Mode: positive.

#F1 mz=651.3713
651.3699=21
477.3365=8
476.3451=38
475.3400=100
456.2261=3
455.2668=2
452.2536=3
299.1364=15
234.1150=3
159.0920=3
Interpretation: C33H56NaO11+; most likely C33H56O11 as [M+Na]+. No structure assigned. Likely class: Steroids and steroid derivatives. Confidence 0.92. tR 297 s.
Ranked candidates for C33H56O11 [M+Na]+: CC(CC(CC(C)(C)O)OC1OC(C(=O)O)C(O)C(O)C1O)C1CCC2C3C(O)CC4CC(O)CCC4(C)C3CC(O)C12C 0.10; none of these 0.90

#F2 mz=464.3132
464.3178=8
390.2825=6
311.3147=3
310.3075=25 <C20H40NO+>
293.3032=20
292.2992=100 <C20H38N+>
155.0090=4 <C3H8O5P+>
109.1005=3
98.9817=3
95.0660=3
Interpretation: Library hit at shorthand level: LPE O-18:2 | C23H46NO6P | [M+H]+. (ether lysophosphatidylethanolamine). tR 406 s.

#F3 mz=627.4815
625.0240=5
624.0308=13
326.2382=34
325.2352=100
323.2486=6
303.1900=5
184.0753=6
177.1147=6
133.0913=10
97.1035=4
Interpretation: Composition C34H68NaO8+; not identified further. Confidence 0.93. tR 426 s.

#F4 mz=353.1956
239.0553=6 <C11H11O6+>
198.0840=15
197.0796=100 <C10H13O4+>
182.0579=17
169.0821=16
154.0610=12
151.0740=15 <C9H11O2+>
138.0598=4
137.0563=4
119.0839=4
Interpretation: C19H29O6+; most likely C19H28O6 as [M+H]+. No structure assigned. Confidence 0.91. tR 257 s.
Ranked candidates for C19H28O6 [M+H]+: COC1=C(OC)C(=O)C(CCCCCCCCCC(=O)O)=C(C)C1=O 0.48; none of these 0.52

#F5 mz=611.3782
557.3503=12
399.3227=14 <C27H43O2+>
382.3197=34
381.3133=100 <C27H41O+>
363.3016=19
273.2187=8 <C19H29O+>
255.2019=9
227.1819=13
215.1817=7
159.1198=10
Interpretation: Composition C33H55O10+; not identified further. Likely class: Steroids and steroid derivatives. Confidence 0.98. tR 296 s.

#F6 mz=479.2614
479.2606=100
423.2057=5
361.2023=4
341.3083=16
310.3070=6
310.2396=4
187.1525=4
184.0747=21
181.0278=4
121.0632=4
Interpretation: Unassigned. tR 419 s.

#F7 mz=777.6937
777.6928=5 <C47H94NaO6+ (precursor)>
732.6889=16
731.6879=100 <C46H92NaO4+>
718.6780=5
633.7603=14
604.7885=16
379.9509=8
350.9793=8
323.9625=8
129.1054=6
Interpretation: Composition C47H94NaO6+; not identified further. Likely class: Carboxylic acids and derivatives. Confidence 0.92. tR 283 s.

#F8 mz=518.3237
518.3229=7 <C26H49NO7P+ (precursor)>
516.2399=7
458.2377=16
457.2343=100
335.2638=8
311.2549=19 <C19H35O3+>
184.0718=92 <C5H15NO4P+>
146.9750=11
125.0007=10
104.1065=37 <C5H14NO+>
Interpretation: Level 3: LPC 18:3 | C26H48NO7P | [M+H]+. tR 366 s.

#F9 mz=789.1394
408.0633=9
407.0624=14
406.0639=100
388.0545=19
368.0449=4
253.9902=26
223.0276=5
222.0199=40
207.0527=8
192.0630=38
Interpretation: Composition C32H30F4N6NaO8S2+; not identified further. Likely class: Benzimidazoles. Confidence 0.95. tR 227 s.

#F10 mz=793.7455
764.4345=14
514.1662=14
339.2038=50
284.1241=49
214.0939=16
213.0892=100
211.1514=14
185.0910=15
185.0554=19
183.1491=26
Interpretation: Not annotated. tR 244 s.

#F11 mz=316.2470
316.2456=42 <C17H34NO4+ (precursor)>
257.1714=12 <C14H25O4+>
255.1151=4
155.1401=5
147.1172=5 <C11H15+>
144.0994=33
137.1332=5 <C10H17+>
129.0774=10
86.0277=4
85.0279=100 <C4H5O2+>
Interpretation: Composition C17H34NO4+; not identified further. Likely class: Fatty Acyls. Confidence 1.00. tR 293 s.

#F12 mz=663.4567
608.4054=11
607.4011=25
552.3379=22
551.3337=50
497.2780=9
496.2727=29
495.2677=100 <C30H40O4P+>
440.2090=10
439.2049=39 <C26H32O4P+>
383.1436=12
Interpretation: Best ion formula, uncertain: C42H64O4P+. This ion alone may not settle the call. Confidence 0.66. tR 640 s.

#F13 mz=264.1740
233.1298=45 <C18H17+>
218.1076=65
205.1018=32 <C16H13+>
204.0930=28
203.0867=36
191.0854=100 <C15H11+>
179.0847=43 <C14H11+>
178.0743=34
155.0857=37 <C12H11+>
91.0531=24 <C7H7+>
Interpretation: Composition C19H22N+; not identified further. Likely class: Dibenzocycloheptenes. Confidence 1.00. tR 271 s.

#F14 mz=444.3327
444.3325=100 <C24H46NO6+ (precursor)>
353.2306=18
325.2373=33 <C19H33O4+>
287.2220=73 <C16H31O4+>
251.2000=20 <C16H27O2+>
223.2051=42 <C15H27O+>
205.1954=25 <C15H25+>
149.1320=18 <C11H17+>
144.1024=35 <C7H14NO2+>
85.0279=51 <C4H5O2+>
Interpretation: Lipid: CAR 17:1;O2 (C24H45NO6, [M+H]+). tR 348 s.

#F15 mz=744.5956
603.5386=6
564.5317=7 <C36H70NO3+>
546.5194=10 <C36H68NO2+>
300.2898=8 <C18H38NO2+>
282.2839=9
265.2708=23
264.2690=56 <C18H34N+>
252.2658=11 <C17H34N+>
236.2344=7
184.0731=100
Interpretation: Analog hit: HexCer 36:1;O2 | [M+H]+ | delta +15.9949 | +O. That gives C42H81NO9 ([M+H]+). The link is tentative. tR 602 s.

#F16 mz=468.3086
468.3092=6 <C22H47NO7P+ (precursor)>
349.1284=4
334.2204=3
293.0641=3
185.0773=3
184.0731=100 <C5H15NO4P+>
184.0349=4
124.9984=10 <C2H6O4P+>
109.0965=3
104.1081=11
Interpretation: Composition C22H47NO7P+; not identified further. Likely class: Glycerophospholipids. Confidence 1.00. tR 358 s.

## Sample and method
Species: Homo sapiens
Mass spectrometer: maXis
Material: plasma
Study: S aureus infection biomarkers
Keywords: GNPS, Metabolomics, plasma, human
